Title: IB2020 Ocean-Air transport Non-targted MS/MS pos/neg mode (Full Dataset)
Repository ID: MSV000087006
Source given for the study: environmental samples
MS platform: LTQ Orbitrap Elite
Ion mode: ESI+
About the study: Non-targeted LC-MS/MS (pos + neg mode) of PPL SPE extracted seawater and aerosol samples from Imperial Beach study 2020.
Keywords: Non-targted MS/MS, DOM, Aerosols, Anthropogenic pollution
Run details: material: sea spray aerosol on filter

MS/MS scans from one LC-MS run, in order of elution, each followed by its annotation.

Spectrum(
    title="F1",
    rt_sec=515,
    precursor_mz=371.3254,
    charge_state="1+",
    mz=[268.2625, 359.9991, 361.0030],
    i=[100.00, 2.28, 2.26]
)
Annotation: Composition C21H43N2O3+; not identified further. (p = 0.98).
Peaks:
- 268.2625 C17H34NO+ (loss of C4H9NO2)

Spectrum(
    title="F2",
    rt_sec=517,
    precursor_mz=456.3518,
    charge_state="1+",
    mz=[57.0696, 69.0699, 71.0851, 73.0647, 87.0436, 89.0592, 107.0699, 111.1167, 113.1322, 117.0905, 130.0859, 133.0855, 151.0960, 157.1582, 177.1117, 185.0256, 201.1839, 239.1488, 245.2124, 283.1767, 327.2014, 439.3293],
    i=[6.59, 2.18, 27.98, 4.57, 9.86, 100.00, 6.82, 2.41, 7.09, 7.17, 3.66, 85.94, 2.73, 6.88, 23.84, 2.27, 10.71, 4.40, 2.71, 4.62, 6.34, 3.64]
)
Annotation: Ion C22H50NO8+, likely [M+NH4]+ of C22H46O8; structure open. (p = 0.98).
Candidates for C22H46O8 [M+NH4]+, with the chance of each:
- CCCCCCCCOCCOCCOCCOCCOCCOCCOCCO, p=0.47
- CCCCC(CC)COCCOCCOCCOCCOCCOCCOCCO, p=0.09
- not listed, p=0.44
Peaks:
- 57.0696 C4H9+
- 71.0851 C5H11+
- 73.0647 C4H9O+
- 87.0436 C4H7O2+
- 89.0592 C4H9O2+
- 107.0699 C4H11O3+
- 113.1322 C8H17+
- 117.0905 C6H13O2+
- 133.0855 C6H13O3+
- 157.1582 C10H21O+
- 177.1117 C8H17O4+
- 201.1839 C12H25O2+
- 239.1488 C10H23O6+

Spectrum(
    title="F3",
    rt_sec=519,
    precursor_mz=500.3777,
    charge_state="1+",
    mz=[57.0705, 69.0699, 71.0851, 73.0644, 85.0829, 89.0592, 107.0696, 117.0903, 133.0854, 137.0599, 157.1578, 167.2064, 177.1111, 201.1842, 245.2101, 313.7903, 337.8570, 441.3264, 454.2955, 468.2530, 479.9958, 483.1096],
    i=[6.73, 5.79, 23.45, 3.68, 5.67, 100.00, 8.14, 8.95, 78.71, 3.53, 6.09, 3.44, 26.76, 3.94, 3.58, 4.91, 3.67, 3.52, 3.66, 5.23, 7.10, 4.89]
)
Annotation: Ion C24H54NO9+, likely [M+NH4]+ of C24H50O9; structure open. Class: Organooxygen compounds. (p = 0.95).
Candidates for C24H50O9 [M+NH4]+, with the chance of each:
- CCCCCCCCOCCOCCOCCOCCOCCOCCOCCOCCO, p=0.30
- CCCCC(CC)COCCOCCOCCOCCOCCOCCOCCOCCO, p=0.03
- not listed, p=0.67
Peaks:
- 57.0705 C4H9+
- 69.0699 C5H9+
- 71.0851 C5H11+
- 89.0592 C4H9O2+
- 107.0696 C4H11O3+
- 117.0903 C6H13O2+
- 133.0854 C6H13O3+
- 157.1578 C10H21O+
- 177.1111 C8H17O4+

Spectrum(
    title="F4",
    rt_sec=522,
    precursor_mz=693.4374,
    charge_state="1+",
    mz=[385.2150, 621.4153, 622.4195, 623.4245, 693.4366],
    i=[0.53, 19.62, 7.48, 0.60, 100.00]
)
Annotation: Ion C33H66NaO13+, likely [M+Na]+ of C33H66O13; structure open. This ion alone may not settle the call. (p = 0.91).
Peaks:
- 621.4153 C30H62NaO11+ (loss of C3H4O2)
- 693.4366 precursor

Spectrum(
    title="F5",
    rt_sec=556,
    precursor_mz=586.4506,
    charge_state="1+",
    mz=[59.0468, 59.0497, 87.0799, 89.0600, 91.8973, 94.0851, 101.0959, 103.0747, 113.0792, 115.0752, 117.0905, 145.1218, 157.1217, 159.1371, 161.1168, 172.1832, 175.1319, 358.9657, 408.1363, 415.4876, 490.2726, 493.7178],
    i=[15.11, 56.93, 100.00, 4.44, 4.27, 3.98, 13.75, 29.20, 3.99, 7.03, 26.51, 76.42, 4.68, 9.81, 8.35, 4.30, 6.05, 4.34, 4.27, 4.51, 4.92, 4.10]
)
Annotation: Ion C29H64NO10+, likely [M+NH4]+ of C29H60O10; structure open. (p = 0.91).
Candidates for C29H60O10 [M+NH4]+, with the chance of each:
- CCOCC(C)OCC(C)OCC(C)OCC(C)OCC(C)OCC(C)OCC(C)OCC(C)OCC(C)O, p=0.08
- CCOC(C)COC(C)COC(C)COC(C)COC(C)COC(C)COC(C)COC(C)COC(C)CO, p=0.06
- not listed, p=0.86
Peaks:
- 59.0497 C3H7O+
- 87.0799 C5H11O+
- 89.0600 C4H9O2+
- 101.0959 C6H13O+
- 103.0747 C5H11O2+
- 115.0752 C6H11O2+
- 117.0905 C6H13O2+
- 145.1218 C8H17O2+
- 157.1217 C9H17O2+
- 159.1371 C9H19O2+
- 161.1168 C8H17O3+
- 175.1319 C9H19O3+

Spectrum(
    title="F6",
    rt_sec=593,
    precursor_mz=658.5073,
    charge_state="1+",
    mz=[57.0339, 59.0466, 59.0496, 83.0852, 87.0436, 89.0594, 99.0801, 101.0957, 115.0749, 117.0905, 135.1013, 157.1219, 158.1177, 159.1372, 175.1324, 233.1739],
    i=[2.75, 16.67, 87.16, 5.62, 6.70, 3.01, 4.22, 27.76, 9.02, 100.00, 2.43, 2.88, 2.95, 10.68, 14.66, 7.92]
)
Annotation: Ion C33H72NO11+, likely [M+NH4]+ of C33H68O11; structure open. (p = 0.96).
Candidates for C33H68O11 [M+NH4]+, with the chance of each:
- CCCOC(C)COC(C)COC(C)COC(C)COC(C)COC(C)COC(C)COC(C)COC(C)COC(C)CO, p=0.27
- CC(O)COC(C)COC(C)COC(C)COC(C)COC(C)COC(C)COC(C)COC(C)COC(C)COC(C)C (in silico), p=0.13
- not listed, p=0.60
Peaks:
- 59.0496 C3H7O+
- 83.0852 C6H11+
- 87.0436 C4H7O2+
- 99.0801 C6H11O+
- 101.0957 C6H13O+
- 115.0749 C6H11O2+
- 117.0905 C6H13O2+
- 159.1372 C9H19O2+
- 175.1324 C9H19O3+
- 233.1739 C12H25O4+

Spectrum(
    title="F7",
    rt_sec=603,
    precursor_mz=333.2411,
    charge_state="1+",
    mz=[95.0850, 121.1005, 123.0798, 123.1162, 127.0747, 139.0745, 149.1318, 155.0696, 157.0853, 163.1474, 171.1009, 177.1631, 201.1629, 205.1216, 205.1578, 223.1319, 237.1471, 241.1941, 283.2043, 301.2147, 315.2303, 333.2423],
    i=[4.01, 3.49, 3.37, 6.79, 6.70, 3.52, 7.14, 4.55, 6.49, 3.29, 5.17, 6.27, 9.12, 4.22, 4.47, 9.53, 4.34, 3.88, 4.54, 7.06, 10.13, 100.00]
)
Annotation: Composition C21H33O3+; not identified further. (p = 1.00).
Peaks:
- 95.0850 C7H11+
- 121.1005 C9H13+
- 123.0798 C8H11O+
- 123.1162 C9H15+
- 127.0747 C7H11O2+
- 139.0745 C8H11O2+ (loss of C13H22O)
- 149.1318 C11H17+ (loss of C10H16O3)
- 155.0696 C8H11O3+ (loss of C13H22)
- 157.0853 C8H13O3+ (loss of C13H20)
- 163.1474 C12H19+ (loss of C9H14O3)
- 171.1009 C9H15O3+ (loss of C12H18)
- 177.1631 C13H21+ (loss of C8H12O3)
- 201.1629 C15H21+ (loss of C6H12O3)
- 205.1216 C13H17O2+ (loss of C8H16O)
- 205.1578 C14H21O+ (loss of C7H12O2)
- 223.1319 C13H19O3+ (loss of C8H14)
- 237.1471 C14H21O3+ (loss of C7H12)
- 241.1941 C18H25+ (loss of C3H8O3)
- 283.2043 C20H27O+ (loss of CH6O2)
- 301.2147 C20H29O2+ (loss of CH4O)
- 315.2303 C21H31O2+ (loss of H2O)
- 333.2423 precursor

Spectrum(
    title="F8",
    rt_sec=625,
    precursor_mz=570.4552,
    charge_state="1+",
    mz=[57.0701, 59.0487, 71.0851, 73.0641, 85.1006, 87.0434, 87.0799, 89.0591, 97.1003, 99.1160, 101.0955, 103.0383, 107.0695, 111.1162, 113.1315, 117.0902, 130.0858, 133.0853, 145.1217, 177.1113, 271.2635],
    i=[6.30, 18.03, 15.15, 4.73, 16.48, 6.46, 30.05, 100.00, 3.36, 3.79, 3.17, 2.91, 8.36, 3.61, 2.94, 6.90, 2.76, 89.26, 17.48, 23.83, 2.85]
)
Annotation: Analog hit: Polidocanol | CCCCCCCCCCCCOCCOCCOCCOCCOCCOCCOCCOCCOCCO | [M+NH4]+ | delta -30.0106 | -CH2O. 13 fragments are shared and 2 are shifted. Ion C29H64NO9+, neutral C29H60O9. The formula is firmer than the structure.
Peaks:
- 57.0701 C4H9+
- 59.0487 C3H7O+
- 71.0851 C5H11+
- 73.0641 C4H9O+
- 85.1006 C6H13+
- 87.0434 C4H7O2+
- 87.0799 C5H11O+
- 89.0591 C4H9O2+
- 97.1003 C7H13+
- 99.1160 C7H15+
- 107.0695 C4H11O3+
- 111.1162 C8H15+
- 113.1315 C8H17+
- 117.0902 C6H13O2+
- 133.0853 C6H13O3+
- 177.1113 C8H17O4+

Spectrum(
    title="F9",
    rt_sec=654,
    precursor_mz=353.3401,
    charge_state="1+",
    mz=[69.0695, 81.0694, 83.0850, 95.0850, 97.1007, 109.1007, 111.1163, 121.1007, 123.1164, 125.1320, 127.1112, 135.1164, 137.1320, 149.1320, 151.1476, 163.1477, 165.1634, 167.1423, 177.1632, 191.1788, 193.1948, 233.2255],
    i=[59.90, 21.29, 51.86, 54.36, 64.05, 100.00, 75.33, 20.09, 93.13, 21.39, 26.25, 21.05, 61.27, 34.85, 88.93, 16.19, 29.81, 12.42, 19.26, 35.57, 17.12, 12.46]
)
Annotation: Ion C23H45O2+, likely [M+H]+ of C23H44O2; structure open. (p = 0.91).
Peaks:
- 69.0695 C5H9+
- 81.0694 C6H9+
- 83.0850 C6H11+
- 95.0850 C7H11+
- 97.1007 C7H13+
- 109.1007 C8H13+
- 111.1163 C8H15+
- 121.1007 C9H13+
- 123.1164 C9H15+
- 125.1320 C9H17+
- 127.1112 C8H15O+
- 135.1164 C10H15+
- 137.1320 C10H17+
- 149.1320 C11H17+
- 151.1476 C11H19+
- 163.1477 C12H19+ (loss of C11H26O2)
- 165.1634 C12H21+ (loss of C11H24O2)
- 167.1423 C11H19O+ (loss of C12H26O)
- 177.1632 C13H21+ (loss of C10H24O2)
- 191.1788 C14H23+ (loss of C9H22O2)
- 193.1948 C14H25+ (loss of C9H20O2)

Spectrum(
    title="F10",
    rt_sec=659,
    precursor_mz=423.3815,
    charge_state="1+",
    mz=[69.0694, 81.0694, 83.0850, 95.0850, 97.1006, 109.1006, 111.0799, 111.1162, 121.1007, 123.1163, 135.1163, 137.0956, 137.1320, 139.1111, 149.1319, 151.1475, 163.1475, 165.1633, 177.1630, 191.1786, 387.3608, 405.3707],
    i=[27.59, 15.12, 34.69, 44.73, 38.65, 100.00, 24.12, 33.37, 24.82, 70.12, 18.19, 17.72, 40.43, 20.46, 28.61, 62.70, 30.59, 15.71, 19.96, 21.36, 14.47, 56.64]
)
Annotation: Composition C27H51O3+; not identified further. (p = 0.93).
Peaks:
- 69.0694 C5H9+
- 81.0694 C6H9+
- 83.0850 C6H11+
- 95.0850 C7H11+
- 97.1006 C7H13+
- 109.1006 C8H13+
- 111.0799 C7H11O+
- 111.1162 C8H15+
- 121.1007 C9H13+
- 123.1163 C9H15+
- 135.1163 C10H15+
- 137.0956 C9H13O+
- 137.1320 C10H17+
- 139.1111 C9H15O+
- 149.1319 C11H17+
- 151.1475 C11H19+
- 163.1475 C12H19+
- 165.1633 C12H21+
- 177.1630 C13H21+
- 191.1786 C14H23+
- 387.3608 C27H47O+ (loss of 2 H2O)
- 405.3707 C27H49O2+ (loss of H2O)

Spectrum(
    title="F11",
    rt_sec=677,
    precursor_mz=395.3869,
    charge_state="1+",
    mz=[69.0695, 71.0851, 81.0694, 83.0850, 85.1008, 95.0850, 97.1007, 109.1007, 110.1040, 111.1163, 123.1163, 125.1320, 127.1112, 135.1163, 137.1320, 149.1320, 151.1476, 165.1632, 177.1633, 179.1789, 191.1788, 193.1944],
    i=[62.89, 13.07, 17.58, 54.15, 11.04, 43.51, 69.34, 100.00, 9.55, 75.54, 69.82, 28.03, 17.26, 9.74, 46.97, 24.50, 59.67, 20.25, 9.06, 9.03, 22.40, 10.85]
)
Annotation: Ion C26H51O2+, likely [M+H]+ of C26H50O2; structure open. (p = 0.81).
Peaks:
- 69.0695 C5H9+
- 71.0851 C5H11+
- 81.0694 C6H9+
- 83.0850 C6H11+
- 85.1008 C6H13+
- 95.0850 C7H11+
- 97.1007 C7H13+
- 109.1007 C8H13+
- 111.1163 C8H15+
- 123.1163 C9H15+
- 125.1320 C9H17+
- 127.1112 C8H15O+
- 135.1163 C10H15+
- 137.1320 C10H17+
- 149.1320 C11H17+
- 151.1476 C11H19+
- 165.1632 C12H21+
- 177.1633 C13H21+
- 179.1789 C13H23+
- 191.1788 C14H23+
- 193.1944 C14H25+

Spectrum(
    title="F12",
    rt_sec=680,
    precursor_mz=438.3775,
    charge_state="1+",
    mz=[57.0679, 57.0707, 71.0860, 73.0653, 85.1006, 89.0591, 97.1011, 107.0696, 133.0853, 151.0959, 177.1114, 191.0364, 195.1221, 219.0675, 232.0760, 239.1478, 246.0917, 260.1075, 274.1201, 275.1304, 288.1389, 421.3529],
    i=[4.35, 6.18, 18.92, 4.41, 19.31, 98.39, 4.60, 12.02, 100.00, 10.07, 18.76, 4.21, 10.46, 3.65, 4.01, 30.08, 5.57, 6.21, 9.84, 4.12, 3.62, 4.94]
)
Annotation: Ion C23H52NO6+, likely [M+NH4]+ of C23H48O6; structure open. (p = 0.95).
Candidates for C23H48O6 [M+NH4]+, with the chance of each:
- 2-[2-[2-[2-(2-tridecoxyethoxy)ethoxy]ethoxy]ethoxy]ethanol, CCCCCCCCCCCCCOCCOCCOCCOCCOCCO, p=0.30
- not listed, p=0.70
Peaks:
- 71.0860 C5H11+
- 73.0653 C4H9O+
- 85.1006 C6H13+
- 97.1011 C7H13+
- 107.0696 C4H11O3+
- 151.0959 C6H15O4+
- 195.1221 C8H19O5+
- 239.1478 C10H23O6+ (loss of C13H29N)

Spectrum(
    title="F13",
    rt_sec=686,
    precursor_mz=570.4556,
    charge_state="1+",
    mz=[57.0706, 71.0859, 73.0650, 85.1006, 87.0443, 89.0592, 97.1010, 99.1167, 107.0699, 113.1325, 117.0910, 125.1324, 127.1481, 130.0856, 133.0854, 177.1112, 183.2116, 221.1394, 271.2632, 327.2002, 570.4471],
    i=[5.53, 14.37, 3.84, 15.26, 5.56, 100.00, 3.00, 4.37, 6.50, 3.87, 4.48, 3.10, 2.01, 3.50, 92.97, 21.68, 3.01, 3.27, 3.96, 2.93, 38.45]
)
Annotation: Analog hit: Polidocanol | CCCCCCCCCCCCOCCOCCOCCOCCOCCOCCOCCOCCOCCO | [M+NH4]+ | delta -30.0106 | -CH2O. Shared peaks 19, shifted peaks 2. Ion C29H64NO9+, neutral C29H60O9. The formula is firmer than the structure.
Peaks:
- 57.0706 C4H9+
- 71.0859 C5H11+
- 73.0650 C4H9O+
- 85.1006 C6H13+
- 87.0443 C4H7O2+
- 89.0592 C4H9O2+
- 97.1010 C7H13+
- 99.1167 C7H15+
- 107.0699 C4H11O3+
- 113.1325 C8H17+
- 117.0910 C6H13O2+
- 125.1324 C9H17+
- 127.1481 C9H19+
- 133.0854 C6H13O3+
- 177.1112 C8H17O4+
- 327.2002 C14H31O8+

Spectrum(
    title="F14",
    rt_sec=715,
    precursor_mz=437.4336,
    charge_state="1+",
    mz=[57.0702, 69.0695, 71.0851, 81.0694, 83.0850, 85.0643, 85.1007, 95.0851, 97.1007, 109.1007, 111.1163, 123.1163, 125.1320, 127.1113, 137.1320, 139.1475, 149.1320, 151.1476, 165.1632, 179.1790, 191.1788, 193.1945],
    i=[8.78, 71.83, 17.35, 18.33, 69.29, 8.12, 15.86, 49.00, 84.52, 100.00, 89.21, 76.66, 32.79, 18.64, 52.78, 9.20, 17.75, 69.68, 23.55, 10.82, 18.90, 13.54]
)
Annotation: Composition C29H57O2+; not identified further. (p = 0.96).
Peaks:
- 57.0702 C4H9+
- 69.0695 C5H9+
- 71.0851 C5H11+
- 81.0694 C6H9+
- 83.0850 C6H11+
- 85.0643 C5H9O+
- 85.1007 C6H13+
- 95.0851 C7H11+
- 97.1007 C7H13+
- 109.1007 C8H13+
- 111.1163 C8H15+
- 123.1163 C9H15+
- 125.1320 C9H17+
- 127.1113 C8H15O+
- 137.1320 C10H17+
- 139.1475 C10H19+
- 149.1320 C11H17+
- 151.1476 C11H19+
- 165.1632 C12H21+
- 179.1790 C13H23+
- 191.1788 C14H23+
- 193.1945 C14H25+

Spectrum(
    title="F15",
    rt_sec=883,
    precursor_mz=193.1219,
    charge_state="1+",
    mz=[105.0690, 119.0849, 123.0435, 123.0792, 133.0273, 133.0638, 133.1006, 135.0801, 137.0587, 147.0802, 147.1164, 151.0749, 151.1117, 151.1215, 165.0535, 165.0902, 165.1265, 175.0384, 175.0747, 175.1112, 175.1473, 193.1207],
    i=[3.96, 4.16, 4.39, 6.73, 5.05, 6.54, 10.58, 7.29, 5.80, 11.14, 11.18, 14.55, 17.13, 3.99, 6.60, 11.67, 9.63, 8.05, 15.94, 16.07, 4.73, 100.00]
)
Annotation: Composition C12H17O2+; not identified further. (p = 0.99).
Peaks:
- 105.0690 C8H9+ (loss of C4H8O2)
- 119.0849 C9H11+ (loss of C3H6O2)
- 123.0435 C7H7O2+ (loss of C5H10)
- 123.0792 C8H11O+ (loss of C4H6O)
- 133.0638 C9H9O+ (loss of C3H8O)
- 133.1006 C10H13+ (loss of C2H4O2)
- 135.0801 C9H11O+ (loss of C3H6O)
- 137.0587 C8H9O2+ (loss of C4H8)
- 147.0802 C10H11O+ (loss of C2H6O)
- 147.1164 C11H15+ (loss of CH2O2)
- 151.0749 C9H11O2+ (loss of C3H6)
- 151.1117 C10H15O+ (loss of C2H2O)
- 165.0902 C10H13O2+ (loss of C2H4)
- 165.1265 C11H17O+ (loss of CO)
- 175.1112 C12H15O+ (loss of H2O)
- 193.1207 precursor

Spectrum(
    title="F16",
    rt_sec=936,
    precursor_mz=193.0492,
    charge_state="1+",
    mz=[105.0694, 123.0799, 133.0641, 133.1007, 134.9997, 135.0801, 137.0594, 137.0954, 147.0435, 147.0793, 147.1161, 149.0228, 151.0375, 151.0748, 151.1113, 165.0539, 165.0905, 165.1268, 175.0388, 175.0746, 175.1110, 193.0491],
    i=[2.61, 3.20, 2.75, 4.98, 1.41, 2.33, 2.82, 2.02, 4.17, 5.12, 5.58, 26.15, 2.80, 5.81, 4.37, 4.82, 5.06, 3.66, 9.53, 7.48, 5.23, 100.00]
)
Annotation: Composition C10H9O4+; not identified further. (p = 0.93).
Peaks:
- 105.0694 C8H9+ (loss of C2O4)
- 137.0594 C8H9O2+ (loss of C2O2)
- 147.0435 C9H7O2+ (loss of CH2O2)
- 149.0228 C8H5O3+ (loss of C2H4O)
- 151.0375 C8H7O3+ (loss of C2H2O)
- 165.0539 C9H9O3+ (loss of CO)
- 175.0388 C10H7O3+ (loss of H2O)
- 193.0491 precursor
